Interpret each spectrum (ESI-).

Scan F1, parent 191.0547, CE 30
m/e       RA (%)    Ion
59.012    1         C2H3O2- loss of C5H8O4
85.028    9         C4H5O2- loss of C3H6O4
87.007    3         C3H3O3- loss of C4H8O3
93.033    1         C6H5O- loss of CH6O5
102.947   1
109.028   1         C6H5O2- loss of CH6O4
111.007   1
111.043   1         C6H7O2- loss of CH4O4
127.038   3         C6H7O3- loss of CH2O2 + H2O
131.045   2
161.055   1
173.045   2         C7H9O5- loss of H2O
191.055   100       precursor
Result: Level 3: C7H12O6 | [M-H]- | Quinic acid or isomer | O=C(O)C1(O)CC(O)C(O)C(O)C1. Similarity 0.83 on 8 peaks. It comes off at 9.6 min.

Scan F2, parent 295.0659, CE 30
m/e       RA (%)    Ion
59.012    77        C2H3O2-
65.956    3
68.020    4
69.895    3
71.012    93        C3H3O2-
87.007    6         C3H3O3-
89.023    100       C3H5O3-
101.023   32        C4H5O3- loss of C6H10O7
107.969   3
113.023   20        C5H5O3- loss of C5H10O7
115.002   24        C4H3O4- loss of C6H12O6
119.033   13        C4H7O4- loss of C6H8O6
133.013   81        C4H5O5- loss of C6H10O5
143.034   7         C6H7O4- loss of C4H8O6
179.055   39        C6H11O6- loss of C4H4O4
235.045   4
266.994   5
295.067   6         precursor
Result: Composition C10H15O10-; not identified further. Confidence 1.00. It comes off at 9.6 min.

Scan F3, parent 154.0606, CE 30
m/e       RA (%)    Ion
67.029    3         C3H3N2- loss of C3H5NO2
72.007    6         C2H2NO2- loss of C4H6N2
80.036    3
81.044    5         C4H5N2- loss of C2H3NO2
93.044    35        C5H5N2- loss of CH3NO2
108.055   6         C5H6N3- loss of CH2O2
109.039   4         C5H5N2O- loss of CH3NO
110.071   13        C5H8N3- loss of CO2
118.039   2         C6H4N3- loss of 2 H2O
136.050   7         C6H6N3O- loss of H2O
137.034   34        C6H5N2O2- loss of NH3
154.061   100       precursor
Result: [M-H]-, C6H9N3O2, [nH]1cncc1CC(N)C(=O)O, histidine [level 2]. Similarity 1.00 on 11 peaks. It comes off at 9.6 min.

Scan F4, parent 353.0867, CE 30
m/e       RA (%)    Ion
93.033    2
135.044   12        C8H7O2-
161.023   1         C9H5O3- loss of C7H12O6
173.044   18        C7H9O5- loss of C9H8O4
179.033   24        C9H7O4- loss of C7H10O5
191.055   100       C7H11O6- loss of C9H6O3
196.831   6
304.215   2
353.089   4
Result: [M-H]-, C16H18O9, c1(O)cc(C=CC(=O)OC2CC(O)(C(=O)O)CC(O)C2O)ccc1O, Chlorogenic Acid [level 2] The spectrum does not separate it from Cryptochlorogenic acid (O=C(C=Cc1ccc(O)c(O)c1)OC1C(O)CC(O)(C(=O)O)CC1O). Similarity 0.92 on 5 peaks. It comes off at 9.6 min.

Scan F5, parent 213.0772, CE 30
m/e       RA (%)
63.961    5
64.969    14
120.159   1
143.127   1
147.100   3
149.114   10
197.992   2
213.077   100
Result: No annotation. It comes off at 9.6 min.

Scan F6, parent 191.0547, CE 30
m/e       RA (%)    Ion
57.033    1
59.012    1         C2H3O2- acetate or sugar cross-ring ion
71.012    1         C3H3O2- loss of C4H8O4
85.028    9         C4H5O2- loss of C3H6O4
87.007    3         C3H3O3- loss of C4H8O3
93.033    2         C6H5O- loss of CH6O5
102.947   1
109.028   1         C6H5O2- loss of CH6O4
111.007   3
111.043   1         C6H7O2- loss of CH4O4
127.038   4         C6H7O3- loss of CH2O2 + H2O
131.044   1
161.055   1
171.029   1
173.044   2         C7H9O5- loss of H2O
191.055   100       precursor
Result: [M-H]- of Quinic acid (C7H12O6); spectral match. O=C(O)C1(O)CC(O)C(O)C(O)C1. (Organic oxygen compounds / Organooxygen compounds). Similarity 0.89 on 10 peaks. May be an in-source fragment of F4. It comes off at 9.7 min.

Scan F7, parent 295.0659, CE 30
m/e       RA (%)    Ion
53.069    3
59.012    77        C2H3O2-
71.012    87        C3H3O2-
72.992    5         C2HO3-
73.010    3
85.028    3
87.007    3
89.023    100       C3H5O3-
101.023   22        C4H5O3- loss of C6H10O7
113.023   28        C5H5O3- loss of C5H10O7
115.002   18        C4H3O4- loss of C6H12O6
119.034   14        C4H7O4- loss of C6H8O6
131.032   3
133.013   74        C4H5O5- loss of C6H10O5
143.033   4         C6H7O4- loss of C4H8O6
161.045   6         C6H9O5- loss of C4H6O5
176.105   3
179.055   27        C6H11O6- loss of C4H4O4
205.035   4
290.997   3
295.067   5         precursor
Result: Composition C10H15O10-; not identified further. Confidence 1.00. It comes off at 9.7 min.

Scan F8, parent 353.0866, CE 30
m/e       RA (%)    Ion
135.043   10        C8H7O2-
155.033   2         C7H7O4- loss of C9H10O5
161.023   2         C9H5O3- loss of C7H12O6
173.044   22        C7H9O5- loss of C9H8O4
179.034   25        C9H7O4- loss of C7H10O5
191.055   100       C7H11O6- loss of C9H6O3
196.836   3
353.084   4         precursor
Result: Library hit: Chlorogenic Acid; C16H18O9; [M-H]-; O=C(C=Cc1ccc(O)c(O)c1)OC1CC(O)(C(=O)O)CC(O)C1O. The isomer Cryptochlorogenic acid (O=C(C=Cc1ccc(O)c(O)c1)OC1C(O)CC(O)(C(=O)O)CC1O) fits about as well. Class: Organooxygen compounds. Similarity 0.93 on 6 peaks. It comes off at 9.7 min.

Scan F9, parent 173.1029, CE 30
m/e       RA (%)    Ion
93.033    2
114.054   1
131.057   1
131.081   100       C5H11N2O2- loss of CH2N2
156.076   4         C6H10N3O2- loss of NH3
173.103   9         precursor
Result: Composition C6H13N4O2-; not identified further. Likely class: Carboxylic acids and derivatives. Confidence 1.00. It comes off at 9.7 min.

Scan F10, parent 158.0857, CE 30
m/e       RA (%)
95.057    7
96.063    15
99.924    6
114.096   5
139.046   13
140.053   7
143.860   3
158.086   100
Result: Unassigned. It comes off at 9.7 min.

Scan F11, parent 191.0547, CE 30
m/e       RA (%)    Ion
57.033    1
59.012    1         C2H3O2- acetate or sugar cross-ring ion
71.012    1         C3H3O2- loss of C4H8O4
85.028    9         C4H5O2- loss of C3H6O4
87.007    3         C3H3O3- loss of C4H8O3
93.033    2         C6H5O- loss of CH6O5
102.947   1
109.028   1         C6H5O2- loss of CH6O4
111.007   2
111.044   1         C6H7O2- loss of CH4O4
127.038   3         C6H7O3- loss of CH2O2 + H2O
173.044   2         C7H9O5- loss of H2O
191.055   100       precursor
Result: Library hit: Quinic acid; C7H12O6; [M-H]-; O=C(O)C1(O)CC(O)C(O)C(O)C1. Belongs to Organooxygen compounds. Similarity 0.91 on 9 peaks. May be an in-source fragment of F8. It comes off at 9.7 min.

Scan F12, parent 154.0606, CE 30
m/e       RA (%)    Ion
67.028    3         C3H3N2- loss of C3H5NO2
72.008    7         C2H2NO2- loss of C4H6N2
80.036    3
81.044    5         C4H5N2- loss of C2H3NO2
93.044    33        C5H5N2- loss of CH3NO2
108.055   6         C5H6N3- loss of CH2O2
109.039   3         C5H5N2O- loss of CH3NO
110.071   14        C5H8N3- loss of CO2
118.040   2         C6H4N3- loss of 2 H2O
136.050   7         C6H6N3O- loss of H2O
137.034   33        C6H5N2O2- loss of NH3
154.061   100       precursor
Result: [M-H]- of histidine (C6H9N3O2); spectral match. c1nc[nH]c1CC(N)C(=O)O Stereochemistry is not determined. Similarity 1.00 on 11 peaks. It comes off at 9.7 min.

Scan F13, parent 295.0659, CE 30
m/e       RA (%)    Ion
59.012    86        C2H3O2-
71.012    92        C3H3O2-
85.028    4
89.023    100       C3H5O3-
101.023   22        C4H5O3- loss of C6H10O7
113.023   19        C5H5O3- loss of C5H10O7
115.002   28        C4H3O4- loss of C6H12O6
119.033   7         C4H7O4- loss of C6H8O6
133.013   79        C4H5O5- loss of C6H10O5
143.034   8         C6H7O4- loss of C4H8O6
161.045   7         C6H9O5- loss of C4H6O5
179.055   29        C6H11O6- loss of C4H4O4
197.832   22
205.035   6
295.065   5         precursor
Result: Composition C10H15O10-; not identified further. Confidence 1.00. It comes off at 9.7 min.

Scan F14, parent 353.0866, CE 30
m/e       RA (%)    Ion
93.033    2
135.043   11        C8H7O2-
161.023   2         C9H5O3- loss of C7H12O6
173.044   18        C7H9O5- loss of C9H8O4
179.034   24        C9H7O4- caffeate
191.055   100       C7H11O6- quinate
196.826   3
353.083   4         precursor
Result: Level 2: Chlorogenic Acid | C16H18O9 | [M-H]- | c1(O)ccc(C=CC(=O)OC2CC(O)(C(=O)O)CC(O)C2O)cc1O. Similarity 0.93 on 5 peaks. It comes off at 9.7 min.

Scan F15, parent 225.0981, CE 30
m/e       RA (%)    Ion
81.044    7         C4H5N2- loss of C5H8N2O3
87.055    22        C3H7N2O- loss of C6H6N2O2
88.039    18        C3H6NO2- loss of C6H7N3O
93.045    7         C5H5N2- loss of C4H8N2O3
110.071   53        C5H8N3- loss of C4H5NO3
127.050   6         C5H7N2O2- loss of C4H6N2O
154.061   19        C6H8N3O2- loss of C3H5NO
157.030   35
163.097   10        C8H11N4- loss of CH2O3
181.108   40        C8H13N4O- loss of CO2
197.221   17
225.098   100       precursor
Result: C9H13N4O3-; most likely C9H14N4O3 as [M-H]-. No structure assigned. Confidence 0.96. It comes off at 9.7 min.
Chance of each structure for C9H14N4O3 [M-H]-: 42% Alanylhistidine, CC(N)C(=O)NC(Cc1cnc[nH]1)C(=O)O; 34% Carnosine, NCCC(=O)NC(Cc1cnc[nH]1)C(=O)O; 24% none of these

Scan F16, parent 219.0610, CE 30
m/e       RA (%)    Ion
74.023    8         C2H4NO2- loss of C5H7NO4
96.008    10        C4H2NO2- loss of C3H9NO4
104.034   100       C3H6NO3- loss of C4H5NO3
113.034   6         C4H5N2O2- loss of C3H6O4
113.071   18        C5H9N2O- loss of C2H2O5
139.050   27        C6H7N2O2- loss of CH4O4
154.946   5
157.061   7         C6H9N2O3- loss of CH2O3
171.040   20        C6H7N2O4- loss of CH4O2
173.044   28
201.051   43        C7H9N2O5- loss of H2O
Result: C7H11N2O6-; most likely C7H12N2O6 as [M-H]-. No structure assigned. Likely class: Carboxylic acids and derivatives. Confidence 1.00. It comes off at 9.8 min.
Chance of each structure for C7H12N2O6 [M-H]-: 28% Asp-Ser, NC(CC(=O)O)C(=O)NC(CO)C(=O)O; 4% beta-Aspartylserine, NC(CC(=O)NC(CO)C(=O)O)C(=O)O; 68% none of these

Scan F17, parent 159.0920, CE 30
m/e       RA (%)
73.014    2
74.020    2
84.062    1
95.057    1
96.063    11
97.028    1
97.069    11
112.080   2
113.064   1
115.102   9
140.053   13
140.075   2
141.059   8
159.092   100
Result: Not annotated. It comes off at 9.8 min.

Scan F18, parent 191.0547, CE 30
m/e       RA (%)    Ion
59.012    1         C2H3O2- acetate or sugar cross-ring ion
71.012    1         C3H3O2- loss of C4H8O4
85.028    9         C4H5O2- loss of C3H6O4
87.007    3         C3H3O3- loss of C4H8O3
93.033    2         C6H5O- loss of CH6O5
102.947   1
109.028   1         C6H5O2- loss of CH6O4
111.007   2
111.043   1         C6H7O2- loss of CH4O4
127.038   3         C6H7O3- loss of CH2O2 + H2O
155.034   1
171.028   1
173.044   2         C7H9O5- loss of H2O
191.055   100       precursor
Result: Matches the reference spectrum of Quinic acid. Formula C7H12O6, ion [M-H]-, structure C1(O)C(O)CC(O)(C(=O)O)CC1O. Stereochemistry is not determined. Class: Organic oxygen compounds > Organooxygen compounds. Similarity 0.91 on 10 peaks. Co-elutes with F14, which gives this ion as a fragment: possibly formed in the source. It comes off at 9.8 min.

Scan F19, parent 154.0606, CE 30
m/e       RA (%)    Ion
53.069    1
67.029    2         C3H3N2- loss of C3H5NO2
72.007    6         C2H2NO2- loss of C4H6N2
80.036    4         C4H4N2-•
81.044    7         C4H5N2- loss of C2H3NO2
85.979    1
93.044    36        C5H5N2- loss of CH3NO2
108.055   6         C5H6N3- loss of CH2O2
109.039   1         C5H5N2O- loss of CH3NO
110.071   14        C5H8N3- loss of CO2
136.050   7         C6H6N3O- loss of H2O
137.034   34        C6H5N2O2- loss of NH3
154.061   100       precursor
Result: C6H9N3O2, seen as [M-H]-. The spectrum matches histidine, NC(Cc1cnc[nH]1)C(=O)O (MSI level 2). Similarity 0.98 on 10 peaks. Co-elutes with F15, which gives this ion as a fragment: possibly formed in the source. It comes off at 9.8 min.

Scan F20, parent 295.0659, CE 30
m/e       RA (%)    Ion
59.012    93        C2H3O2-
71.012    100       C3H3O2-
89.023    98        C3H5O3-
101.023   15        C4H5O3- loss of C6H10O7
113.023   34        C5H5O3- loss of C5H10O7
115.002   16        C4H3O4- loss of C6H12O6
131.033   10        C5H7O4- loss of C5H8O6
133.013   83        C4H5O5- loss of C6H10O5
142.985   7
143.033   8         C6H7O4- loss of C4H8O6
166.128   8
179.055   41        C6H11O6- loss of C4H4O4
185.868   7
197.064   51        C6H13O7- loss of C4H2O3
214.140   7
295.066   9         precursor
Result: Composition C10H15O10-; not identified further. Confidence 1.00. It comes off at 9.8 min.

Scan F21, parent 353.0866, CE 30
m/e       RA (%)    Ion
85.028    1
93.033    1
135.044   11        C8H7O2-
161.023   1         C9H5O3- loss of C7H12O6
173.044   17        C7H9O5- loss of C9H8O4
179.034   23        C9H7O4- caffeate
191.055   100       C7H11O6- quinate
196.820   4
304.199   1
353.085   5         precursor
Result: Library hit: Chlorogenic Acid; C16H18O9; [M-H]-; O=C(C=Cc1ccc(O)c(O)c1)OC1CC(O)(C(=O)O)CC(O)C1O. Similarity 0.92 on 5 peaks. It comes off at 9.8 min.

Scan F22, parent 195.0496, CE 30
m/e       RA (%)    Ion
59.012    13        C2H3O2- loss of C4H8O5
71.012    4         C3H3O2- loss of C3H8O5
72.992    4         C2HO3- loss of C4H10O4
75.007    66        C2H3O3- loss of C4H8O4
87.007    8         C3H3O3- loss of C3H8O4
89.023    4         C3H5O3- loss of C3H6O4
92.928    14
96.968    8
99.008    4         C4H3O3- loss of C2H8O4
129.008   4
129.018   24        C5H5O4- loss of CH6O3
177.039   15        C6H9O6- loss of H2O
195.049   100       precursor
Result: [M-H]- of C6H12O7. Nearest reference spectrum Gluconic acid, O=C(O)C(O)C(O)C(O)C(O)CO; the fit is partial, so an isomer is as likely. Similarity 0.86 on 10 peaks. It comes off at 9.8 min.

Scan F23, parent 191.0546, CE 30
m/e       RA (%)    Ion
59.012    1         C2H3O2- acetate or sugar cross-ring ion
71.012    1         C3H3O2- loss of C4H8O4
85.028    8         C4H5O2- loss of C3H6O4
87.007    2         C3H3O3- loss of C4H8O3
93.033    2         C6H5O- loss of CH6O5
102.947   1
109.028   1         C6H5O2- loss of CH6O4
111.007   1
111.044   1         C6H7O2- loss of CH4O4
127.038   3         C6H7O3- loss of CH2O2 + H2O
171.028   1
173.044   2         C7H9O5- loss of H2O
191.055   100       precursor
Result: Quinic acid, C7H12O6, [M-H]-, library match (level 2). SMILES C1C(O)C(O)C(O)CC1(O)C(=O)O. Class: Organic oxygen compounds / Organooxygen compounds. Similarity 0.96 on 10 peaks. Possibly an in-source product of F21. It comes off at 9.8 min.

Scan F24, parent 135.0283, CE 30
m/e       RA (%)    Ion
59.012    7         C2H3O2- acetate or sugar cross-ring ion
72.992    4         C2HO3- loss of C2H6O2
73.025    6
74.031    3
75.007    97        C2H3O3- loss of C2H4O2
91.058    100
109.942   3
116.009   4
117.015   22
135.028   24        precursor
Result: Threonic acid, C4H8O5, [M-H]-, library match (level 2). SMILES OCC(O)C(O)C(=O)O. Belongs to Organic oxygen compounds / Organooxygen compounds. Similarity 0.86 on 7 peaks. It comes off at 9.8 min.

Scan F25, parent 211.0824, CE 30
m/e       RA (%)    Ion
73.039    14        C2H5N2O- loss of C6H6N2O2
74.023    19        C2H4NO2- loss of C6H7N3O
81.044    6         C4H5N2- loss of C4H6N2O3
93.044    7         C5H5N2- loss of C3H6N2O3
101.034   3
110.071   100       C5H8N3- loss of C3H3NO3
113.034   6         C4H5N2O2- loss of C4H6N2O
149.082   7         C7H9N4- loss of CH2O3
154.060   44        C6H8N3O2- loss of C2H3NO
156.088   3
167.092   25        C7H11N4O- loss of CO2
192.065   3
196.889   16
196.911   10
211.082   83        precursor
Result: Composition C8H11N4O3-; not identified further. Likely class: Carboxylic acids and derivatives. Confidence 1.00. It comes off at 9.8 min.

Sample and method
Instrument: Thermo Q Exactive Plus Orbitrap
Preparation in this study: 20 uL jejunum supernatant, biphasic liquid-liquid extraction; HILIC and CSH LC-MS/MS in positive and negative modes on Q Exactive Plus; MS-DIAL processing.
Run type: pooled QC
Method: HILIC, negative mode
Sample: material: Jejunum
Data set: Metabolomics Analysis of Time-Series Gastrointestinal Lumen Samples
